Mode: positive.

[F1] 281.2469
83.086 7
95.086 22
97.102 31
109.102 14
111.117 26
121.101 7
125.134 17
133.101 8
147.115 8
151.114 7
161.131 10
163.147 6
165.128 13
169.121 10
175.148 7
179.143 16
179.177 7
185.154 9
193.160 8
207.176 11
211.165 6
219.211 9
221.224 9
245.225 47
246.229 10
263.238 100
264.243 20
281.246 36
C18H33O2+; most likely C18H32O2 as [M+H]+. No structure assigned. Likely class: Fatty Acyls. Retention time: 6.1 min.
Peaks: 281.246 = C18H33O2+ (precursor); 263.238 = C18H31O+ (H2O lost); 245.225 = C18H29+ (2 H2O lost); 221.224 = C16H29+ (C2H4O2 lost); 219.211 = C16H27+ (C2H6O2 lost); 207.176 = C14H23O+ (C4H10O lost); 193.160 = C13H21O+ (C5H12O lost); 185.154 = C11H21O2+ (C7H12 lost); 179.143 = C12H19O+; 169.121 = C10H17O2+; 165.128 = C11H17O+; 163.147 = C12H19+; 147.115 = C11H15+; 133.101 = C10H13+; 121.101 = C9H13+; 111.117 = C8H15+; 109.102 = C8H13+; 97.102 = C7H13+; 95.086 = C7H11+; 83.086 = C6H11+

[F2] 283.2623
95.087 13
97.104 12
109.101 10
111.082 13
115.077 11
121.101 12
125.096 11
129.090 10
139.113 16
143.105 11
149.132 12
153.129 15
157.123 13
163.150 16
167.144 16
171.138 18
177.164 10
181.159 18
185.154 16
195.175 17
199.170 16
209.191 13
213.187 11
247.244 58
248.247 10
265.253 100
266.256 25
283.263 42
The ion is C18H35O2+. Retention time: 6.4 min.
Peaks: 283.263 = C18H35O2+ (precursor); 265.253 = C18H33O+ (H2O lost); 247.244 = C18H31+ (2 H2O lost); 213.187 = C13H25O2+ (C5H10 lost); 209.191 = C14H25O+ (C4H10O lost); 199.170 = C12H23O2+ (C6H12 lost); 195.175 = C13H23O+ (C5H12O lost); 185.154 = C11H21O2+ (C7H14 lost); 181.159 = C12H21O+; 171.138 = C10H19O2+; 167.144 = C11H19O+; 157.123 = C9H17O2+; 153.129 = C10H17O+; 149.132 = C11H17+; 143.105 = C8H15O2+; 139.113 = C9H15O+; 129.090 = C7H13O2+; 125.096 = C8H13O+; 121.101 = C9H13+; 115.077 = C6H11O2+; 111.082 = C7H11O+; 109.101 = C8H13+; 95.087 = C7H11+

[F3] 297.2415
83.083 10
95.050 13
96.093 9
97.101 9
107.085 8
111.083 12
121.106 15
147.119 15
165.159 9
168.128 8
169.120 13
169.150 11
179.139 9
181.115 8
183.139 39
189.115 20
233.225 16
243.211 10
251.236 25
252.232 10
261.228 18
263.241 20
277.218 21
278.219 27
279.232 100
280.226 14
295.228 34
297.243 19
The ion is C18H33O3+. Retention time: 6.9 min.
Peaks: 297.243 = C18H33O3+ (precursor); 279.232 = C18H31O2+ (H2O lost); 251.236 = C17H31O+ (CH2O2 lost); 243.211 = C18H27+ (3 H2O lost); 233.225 = C17H29+ (CH2O2 + H2O lost); 183.139 = C11H19O2+; 147.119 = C11H15+; 107.085 = C8H11+; 97.101 = C7H13+; 95.050 = C6H7O+

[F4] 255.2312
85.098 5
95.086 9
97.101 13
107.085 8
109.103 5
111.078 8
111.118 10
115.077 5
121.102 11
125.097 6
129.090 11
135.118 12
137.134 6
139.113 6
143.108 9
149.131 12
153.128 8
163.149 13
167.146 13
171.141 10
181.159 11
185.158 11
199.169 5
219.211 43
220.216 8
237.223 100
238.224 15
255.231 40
The ion is C16H31O2+. Retention time: 7.1 min.
Peaks: 255.231 = C16H31O2+ (precursor); 237.223 = C16H29O+ (H2O lost); 219.211 = C16H27+ (2 H2O lost); 199.169 = C12H23O2+ (C4H8 lost); 181.159 = C12H21O+ (C4H10O lost); 153.128 = C10H17O+; 143.108 = C8H15O2+; 139.113 = C9H15O+; 137.134 = C10H17+; 135.118 = C10H15+; 129.090 = C7H13O2+; 125.097 = C8H13O+; 121.102 = C9H13+; 111.118 = C8H15+; 107.085 = C8H11+; 97.101 = C7H13+; 95.086 = C7H11+

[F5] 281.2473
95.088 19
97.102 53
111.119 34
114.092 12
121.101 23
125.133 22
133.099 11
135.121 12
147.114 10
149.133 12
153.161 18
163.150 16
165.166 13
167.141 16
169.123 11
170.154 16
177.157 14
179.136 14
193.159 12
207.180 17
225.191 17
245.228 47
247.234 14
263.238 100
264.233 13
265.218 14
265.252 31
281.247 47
The ion is C18H33O2+. Retention time: 7.3 min.
Peaks: 281.247 = C18H33O2+ (precursor); 265.218 = C17H29O2+ (CH4 lost); 263.238 = C18H31O+ (H2O lost); 245.228 = C18H29+ (2 H2O lost); 193.159 = C13H21O+ (C5H12O lost); 169.123 = C10H17O2+; 167.141 = C11H19O+; 149.133 = C11H17+; 125.133 = C9H17+; 121.101 = C9H13+; 97.102 = C7H13+

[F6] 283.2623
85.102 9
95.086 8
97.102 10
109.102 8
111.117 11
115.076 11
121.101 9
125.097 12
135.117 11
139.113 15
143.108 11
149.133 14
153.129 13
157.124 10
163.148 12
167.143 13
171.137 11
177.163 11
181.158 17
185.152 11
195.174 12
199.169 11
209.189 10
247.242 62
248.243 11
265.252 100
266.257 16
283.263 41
The ion is C18H35O2+. Retention time: 7.7 min.
Peaks: 283.263 = C18H35O2+ (precursor); 265.252 = C18H33O+ (H2O lost); 247.242 = C18H31+ (2 H2O lost); 209.189 = C14H25O+ (C4H10O lost); 199.169 = C12H23O2+ (C6H12 lost); 195.174 = C13H23O+ (C5H12O lost); 185.152 = C11H21O2+ (C7H14 lost); 181.158 = C12H21O+; 171.137 = C10H19O2+; 167.143 = C11H19O+; 157.124 = C9H17O2+; 153.129 = C10H17O+; 149.133 = C11H17+; 143.108 = C8H15O2+; 139.113 = C9H15O+; 135.117 = C10H15+; 125.097 = C8H13O+; 121.101 = C9H13+; 115.076 = C6H11O2+; 111.117 = C8H15+; 109.102 = C8H13+; 97.102 = C7H13+; 95.086 = C7H11+; 85.102 = C6H13+

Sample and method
Sample origin: Homo sapiens
Instrument: maXis
Study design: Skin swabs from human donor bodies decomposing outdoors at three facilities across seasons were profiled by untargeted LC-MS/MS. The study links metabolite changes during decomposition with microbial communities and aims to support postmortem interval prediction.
Run details: clinical group: deceased; extract: 80% methanol; treatment: decomposition of donor body outdoors; material: skin swab; method: reverse phase C18, positive ESI, maXis II
Dataset: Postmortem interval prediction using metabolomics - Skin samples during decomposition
